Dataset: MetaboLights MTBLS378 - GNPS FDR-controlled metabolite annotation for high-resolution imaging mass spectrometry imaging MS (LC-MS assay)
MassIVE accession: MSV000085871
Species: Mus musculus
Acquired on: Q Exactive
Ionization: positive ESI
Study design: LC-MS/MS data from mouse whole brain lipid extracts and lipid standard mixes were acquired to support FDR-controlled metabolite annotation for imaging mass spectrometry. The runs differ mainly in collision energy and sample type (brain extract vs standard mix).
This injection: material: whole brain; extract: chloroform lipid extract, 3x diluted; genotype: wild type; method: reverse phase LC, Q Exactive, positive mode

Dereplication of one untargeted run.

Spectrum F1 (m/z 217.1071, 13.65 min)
strong (>30%): 173.0810 [C8H13O4+ (C2H4O lost)] 217.1070 [precursor] 155.0704 [C8H11O3+ (C2H6O2 lost)] 111.0445 [C6H7O2+ (C4H10O3 lost)]
medium (5-30%): 129.0546 [C6H9O3+ (C4H8O2 lost)] 89.0605 [C4H9O2+ (C6H8O3 lost)] 80.9485 199.0968 [C10H15O4+ (H2O lost)]
weak (<5%): 83.0498 [C5H7O+ (C5H10O4 lost)] 101.0602 [C5H9O2+ (C5H8O3 lost)] 186.0214 115.0924 212.8107 120.0850
Result: The ion is C10H17O5+. Confidence 0.99.

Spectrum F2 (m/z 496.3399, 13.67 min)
strong (>30%): 496.3437 [precursor] 184.0734 104.1074 [C5H14NO+]
medium (5-30%): 89.0603 72.0767 86.0974 [C5H12N+]
weak (<5%): 283.1767 133.0867 72.0732 125.0003 60.0820 460.4160 479.4048 491.7165
Result: [M+H]+ of LPC 16:0, C24H50NO7P (rule-based lipid annotation).

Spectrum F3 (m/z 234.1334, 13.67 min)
strong (>30%): 217.1072 [C10H17O5+ (NH3 lost)] 173.0810 [C8H13O4+ (C2H7NO lost)]
medium (5-30%): 155.0703 [C8H11O3+ (C2H9NO2 lost)] 111.0445 [C6H7O2+ (C4H13NO3 lost)]
weak (<5%): 217.1280 199.0966 129.0543 89.0605 97.0893
Result: The ion is C10H20NO5+. Confidence 1.00.

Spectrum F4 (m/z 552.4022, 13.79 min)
strong (>30%): 552.4026 [precursor] 184.0735 104.1074 [C5H14NO+]
medium (5-30%): 86.0971 [C5H12N+] 142.9388 511.2843 311.2942 60.0816 [C3H10N+]
weak (<5%): 535.4199 125.0003 [C2H6O4P+]
Result: Fragments are those of a lysophosphatidylcholine. Mass fits LPC 20:0, C28H58NO7P, as [M+H]+.

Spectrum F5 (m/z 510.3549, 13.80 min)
strong (>30%): 369.3364 [C23H45O3+ (C2H8NO4P lost)] 510.3542 [precursor]
medium (5-30%): 57.0708 [C4H9+] 71.0864 [C5H11+] 95.0864 [C7H11+] 85.1020 [C6H13+]
weak (<5%): 81.0708 [C6H9+] 83.0863 109.1018 69.0707 57.0344 279.7527 476.9428
Result: Fragments are those of a lysophosphatidylethanolamine. Mass fits LPE 20:0, C25H52NO7P, as [M+H]+.

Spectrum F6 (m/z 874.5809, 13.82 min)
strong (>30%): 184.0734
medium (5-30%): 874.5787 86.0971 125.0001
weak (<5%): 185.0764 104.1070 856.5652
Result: Not annotated.

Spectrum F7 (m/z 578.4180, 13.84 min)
strong (>30%): 578.4178 [precursor] 184.0734 104.1074 [C5H14NO+]
medium (5-30%): 86.0970 [C5H12N+]
weak (<5%): 125.0000 [C2H6O4P+] 60.0816 [C3H10N+] 560.4084
Result: Level 3: LPC 22:1 | C30H60NO7P | [M+H]+.

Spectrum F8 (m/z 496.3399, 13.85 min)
strong (>30%): 496.3391 [precursor] 184.0734 104.1075 [C5H14NO+]
medium (5-30%): 89.0602 86.0969 [C5H12N+] 133.0863 283.1756
weak (<5%): 57.0709 362.9622 244.1837 125.0003
Result: Level 3: LPC 16:0 | C24H50NO7P | [M+H]+. Branching and the place of the chain on the backbone are not determined.

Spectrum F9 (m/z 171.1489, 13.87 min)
strong (>30%): 58.0660 [C3H8N+ (C6H11NO lost)] 171.1497 [precursor]
medium (5-30%): 89.0714 [C3H9N2O+ (C6H10 lost)] 72.0452 [C3H6NO+ (C6H13N lost)] 129.1027 [C6H13N2O+ (C3H6 lost)]
weak (<5%): 111.0923 [C6H11N2+ (C3H8O lost)] 73.0296 97.8676 114.0919 86.0971 103.0490 99.0998 71.9805
Result: The ion is C9H19N2O+. Confidence 1.00.

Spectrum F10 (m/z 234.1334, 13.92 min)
strong (>30%): 217.1071 [C10H17O5+ (NH3 lost)] 173.0808 [C8H13O4+ (C2H7NO lost)]
medium (5-30%): 155.0699 [C8H11O3+ (C2H9NO2 lost)] 111.0445 [C6H7O2+ (C4H13NO3 lost)]
weak (<5%): 199.0972
Result: The ion is C10H20NO5+. Confidence 1.00.

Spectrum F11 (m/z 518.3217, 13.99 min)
strong (>30%): 518.3171 104.1073 [C5H14NO+]
medium (5-30%): 459.2478 146.9823 [C2H5NaO4P+] 483.3697 86.0971 [C5H12N+] 313.2742 [C19H37O3+]
weak (<5%): 130.0509 159.0657 235.8964
Result: [M+Na]+ of LPC 16:0, C24H50NO7P; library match, given at the level the spectrum supports. (lysophosphatidylcholine)

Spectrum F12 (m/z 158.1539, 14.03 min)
strong (>30%): 158.1540 [precursor]
medium (5-30%): 102.0918 [C5H12NO+ (C4H8 lost)]
weak (<5%): 57.0708 [C4H9+ (C5H11NO lost)] 95.0859 [C7H11+ (C2H9NO lost)] 70.0659 [C4H8N+ (C5H12O lost)]
Result: Ion C9H20NO+, likely [M+H]+ of C9H19NO; structure open. Confidence 0.92.
Possible structures for C9H19NO [M+H]+ (probability): N,N-dibutylformamide, CCCCN(C=O)CCCC, p=30%; N-tert-butyl-2,2-dimethylpropanamide, CC(C)(C)NC(=O)C(C)(C)C, p=7%; not listed, p=63%

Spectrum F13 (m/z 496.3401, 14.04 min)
strong (>30%): 496.3393 [precursor] 184.0735 85.0290 [C4H5O2+] 104.1075 [C5H14NO+]
medium (5-30%): 86.0972 [C5H12N+] 60.0818 [C3H10N+] 89.0604 133.0863 479.3958 283.1745
weak (<5%): 435.7128 97.1018
Result: [M+H]+ of LPC 16:0, C24H50NO7P (rule-based lipid annotation).

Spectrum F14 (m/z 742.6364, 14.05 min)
strong (>30%): 184.0734 441.3373 [C29H45O3+] 157.0668 707.5998 [C47H79O4+ (H2O + NH3 lost)] 341.3053 [C21H41O3+] 101.0407
medium (5-30%): 725.6044 95.0862 [C7H11+] 86.0970 [C5H12N+] 57.0708 [C4H9+] 71.0862 [C5H11+] 724.4625 85.1019 [C6H13+] 139.0563
Result: Precursor ion composition C47H84NO5+; no structure assigned.

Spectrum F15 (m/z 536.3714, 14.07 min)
strong (>30%): 536.3704 [precursor] 395.3523 [C25H47O3+ (C2H8NO4P lost)]
medium (5-30%): 299.0623 69.0707 [C5H9+] 518.3629 [C27H53NO6P+ (H2O lost)] 81.0707 [C6H9+] 83.0862 [C6H11+] 95.0863 [C7H11+] 97.1020 [C7H13+] 519.1394 167.0556 121.1019 [C9H13+] 71.0864 [C5H11+] 109.1017 [C8H13+]
Result: Level 3: LPE 22:1 | C27H54NO7P | [M+H]+. Double-bond position and branching are not determined.

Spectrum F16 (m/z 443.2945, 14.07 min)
strong (>30%): 81.0706 [C6H9+] 443.2950 [precursor] 225.0911 [C15H13O2+]
medium (5-30%): 95.0859 [C7H11+] 69.0707 [C5H9+] 109.1017 [C8H13+] 121.1013 [C9H13+] 187.0753 [C12H11O2+] 307.1685 251.1068 [C17H15O2+ (C14H24 lost)] 239.1076 [C16H15O2+] 227.1072 [C15H15O2+] 149.1331 [C11H17+] 137.1328 [C10H17+]
Result: The ion is C31H39O2+. Likely class: Prenol lipids. Confidence 0.95.

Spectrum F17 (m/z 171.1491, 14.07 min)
strong (>30%): 58.0660 [C3H8N+ (C6H11NO lost)] 171.1501 [precursor] 89.0717 [C3H9N2O+ (C6H10 lost)]
medium (5-30%): 72.0453 [C3H6NO+ (C6H13N lost)] 129.1024 [C6H13N2O+ (C3H6 lost)] 57.0709 [C4H9+ (C5H10N2O lost)] 69.0707 [C5H9+ (C4H10N2O lost)] 93.0708 [C7H9+ (C2H10N2O lost)]
weak (<5%): 111.0932 109.9702
Result: The ion is C9H19N2O+. Confidence 1.00.

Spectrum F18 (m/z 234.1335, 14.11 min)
strong (>30%): 217.1072 [C10H17O5+ (NH3 lost)] 173.0811 [C8H13O4+ (C2H7NO lost)]
medium (5-30%): 155.0701 [C8H11O3+ (C2H9NO2 lost)] 111.0447 [C6H7O2+ (C4H13NO3 lost)]
weak (<5%): 89.0603 129.0551 199.0951 178.2101 77.9094 207.9611 132.1275
Result: The ion is C10H20NO5+. Confidence 1.00.

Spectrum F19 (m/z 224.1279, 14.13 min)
strong (>30%): 224.1280 [precursor] 165.0551 [C9H9O3+ (C3H9N lost)]
medium (5-30%): 121.0652 [C8H9O+ (C4H9NO2 lost)] 93.0704 [C7H9+ (C5H9NO3 lost)] 58.0661 [C3H8N+ (C9H10O3 lost)] 204.9661 210.8062 193.1199 57.0534 101.9902 93.9529
Result: The ion is C12H18NO3+. Confidence 0.96.

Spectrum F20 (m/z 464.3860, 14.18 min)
strong (>30%): 464.3864 [precursor] 125.0000 [C2H6O4P+] 86.0971 [C5H12N+]
medium (5-30%): 184.0734 60.0817 [C3H10N+]
weak (<5%): 71.0737
Result: The ion is C25H55NO4P+. Confidence 1.00.

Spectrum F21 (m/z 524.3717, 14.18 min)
strong (>30%): 184.0733 104.1073 [C5H14NO+]
medium (5-30%): 244.1647 105.1112 185.0767 138.9213 203.7925 120.8589 242.1375 189.1686 69.9167
Result: [M+H]+ of LPC 18:0, C26H54NO7P (rule-based lipid annotation).

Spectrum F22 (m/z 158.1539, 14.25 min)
strong (>30%): 158.1540 [precursor]
medium (5-30%): 102.0919 [C5H12NO+ (C4H8 lost)] 57.0707 [C4H9+ (C5H11NO lost)]
weak (<5%): 116.1331
Result: Ion C9H20NO+, likely [M+H]+ of C9H19NO; structure open. Confidence 0.90.
Possible structures for C9H19NO [M+H]+ (probability): N-tert-butyl-2,2-dimethylpropanamide, CC(C)(C)NC(=O)C(C)(C)C, p=14%; N,N-dibutylformamide, CCCCN(C=O)CCCC, p=6%; 3-(tert-butylamino)pentan-2-one, CCC(NC(C)(C)C)C(C)=O, p=5%; not listed, p=75%

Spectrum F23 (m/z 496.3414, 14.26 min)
strong (>30%): 496.3394 [precursor] 184.0733 104.1074 [C5H14NO+]
medium (5-30%): 408.4111 89.0604 407.4050 86.0972 [C5H12N+] 72.0816 [C4H10N+] 283.1750 479.4847
weak (<5%): 85.0291 133.0865 479.3999 478.3276
Result: LPC 16:0, C24H50NO7P, [M+H]+; lysophosphatidylcholine by its class-specific fragments.

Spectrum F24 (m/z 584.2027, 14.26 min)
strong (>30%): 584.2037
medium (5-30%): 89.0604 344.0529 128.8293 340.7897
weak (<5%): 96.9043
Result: Not annotated.

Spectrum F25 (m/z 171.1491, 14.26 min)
strong (>30%): 58.0660 [C3H8N+ (C6H11NO lost)] 171.1496 [precursor] 89.0715 [C3H9N2O+ (C6H10 lost)]
medium (5-30%): 129.1026 [C6H13N2O+ (C3H6 lost)] 72.0451 [C3H6NO+ (C6H13N lost)] 114.0913 [C6H12NO+ (C3H7N lost)] 57.0707 [C4H9+ (C5H10N2O lost)] 107.0861 [C8H11+ (CH8N2O lost)]
weak (<5%): 141.9766 86.0973
Result: The ion is C9H19N2O+. Confidence 1.00.

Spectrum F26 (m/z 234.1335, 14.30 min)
strong (>30%): 217.1070 [C10H17O5+ (NH3 lost)] 173.0808 [C8H13O4+ (C2H7NO lost)]
medium (5-30%): 155.0702 [C8H11O3+ (C2H9NO2 lost)] 111.0447 [C6H7O2+ (C4H13NO3 lost)]
weak (<5%): 129.0546 217.1277 199.0968
Result: The ion is C10H20NO5+. Confidence 1.00.

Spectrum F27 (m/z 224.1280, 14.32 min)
strong (>30%): 224.1283 [precursor] 165.0547 [C9H9O3+ (C3H9N lost)]
medium (5-30%): 73.0290 [C3H5O2+ (C9H13NO lost)]
weak (<5%): 58.0661 [C3H8N+ (C9H10O3 lost)] 121.0648 [C8H9O+ (C4H9NO2 lost)] 54.0775
Result: The ion is C12H18NO3+. Confidence 0.96.

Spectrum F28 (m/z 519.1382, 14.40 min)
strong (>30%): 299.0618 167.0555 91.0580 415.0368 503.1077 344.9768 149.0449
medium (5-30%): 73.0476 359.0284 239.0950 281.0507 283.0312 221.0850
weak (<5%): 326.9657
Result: Unassigned.

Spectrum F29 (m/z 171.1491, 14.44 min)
strong (>30%): 58.0660 [C3H8N+ (C6H11NO lost)] 171.1504 [precursor] 89.0716 [C3H9N2O+ (C6H10 lost)]
medium (5-30%): 129.1027 [C6H13N2O+ (C3H6 lost)] 72.0454 [C3H6NO+ (C6H13N lost)] 83.0863 [C6H11+ (C3H8N2O lost)]
weak (<5%): 86.0974 [C5H12N+ (C4H7NO lost)] 69.0710 [C5H9+ (C4H10N2O lost)] 111.0926 [C6H11N2+ (C3H8O lost)] 162.1555 165.8596 57.0709
Result: The ion is C9H19N2O+. Confidence 1.00.

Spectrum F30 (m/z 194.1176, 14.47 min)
strong (>30%): 194.1178 [precursor] 135.0443 [C8H7O2+ (C3H9N lost)]
medium (5-30%): 58.0662 [C3H8N+ (C8H8O2 lost)] 167.1693
weak (<5%): 61.0072 51.9649
Result: Ion C11H16NO2+, likely [M+H]+ of C11H15NO2; structure open. Confidence 0.91.
Possible structures for C11H15NO2 [M+H]+ (probability): 1,3-Benzodioxolylbutanamine, CCC(N)Cc1ccc2c(c1)OCO2, p=7%; CNC(C)Cc1cccc(C(=O)O)c1 (in silico), p=6%; not listed, p=87%

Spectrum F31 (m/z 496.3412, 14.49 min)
strong (>30%): 496.3409 [precursor] 184.0733 104.1075 [C5H14NO+]
medium (5-30%): 408.4120 89.0605 86.0973 [C5H12N+] 72.0816 [C4H10N+] 283.1755 133.0863 407.4081
weak (<5%): 479.4821 299.8346 240.3003 429.4040
Result: Fragments are those of a lysophosphatidylcholine. Mass fits LPC 16:0, C24H50NO7P, as [M+H]+.

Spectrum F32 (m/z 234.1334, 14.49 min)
strong (>30%): 217.1071 [C10H17O5+ (NH3 lost)] 173.0809 [C8H13O4+ (C2H7NO lost)]
medium (5-30%): 155.0706 [C8H11O3+ (C2H9NO2 lost)] 111.0444 [C6H7O2+ (C4H13NO3 lost)]
weak (<5%): 89.0604 169.8237
Result: The ion is C10H20NO5+. Confidence 1.00.

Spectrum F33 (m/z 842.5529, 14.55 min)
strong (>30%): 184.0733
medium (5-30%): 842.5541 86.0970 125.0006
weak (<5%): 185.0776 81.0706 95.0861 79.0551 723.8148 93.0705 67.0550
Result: Unassigned.
